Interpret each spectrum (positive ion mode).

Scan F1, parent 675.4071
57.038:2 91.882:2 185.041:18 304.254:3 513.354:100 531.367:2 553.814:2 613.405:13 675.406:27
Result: Ion formula C36H60NaO10+; adduct and structure open. Likely class: Prenol lipids. RT = 5.6 min.
Fragment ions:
  675.406 precursor
  613.405 C35H58NaO7+ loss of CH2O3
  513.354 C30H50NaO5+ loss of C6H10O5
  185.041 C6H10NaO5+

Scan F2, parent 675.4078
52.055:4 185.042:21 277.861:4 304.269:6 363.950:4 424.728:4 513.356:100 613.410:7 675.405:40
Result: Ion formula C36H60NaO10+; adduct and structure open. Likely class: Prenol lipids. RT = 5.7 min.
Fragment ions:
  675.405 precursor
  513.356 C30H50NaO5+ loss of C6H10O5
  185.042 C6H10NaO5+

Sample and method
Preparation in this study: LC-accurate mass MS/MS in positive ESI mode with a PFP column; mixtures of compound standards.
Method: positive ESI, PFP column
Material: mixture of reference compounds (metabolites and exposome chemicals)
Run type: standard
Data set: 2022 CASMI Contest - Raw Data
Tags: CASMI Metabolomics
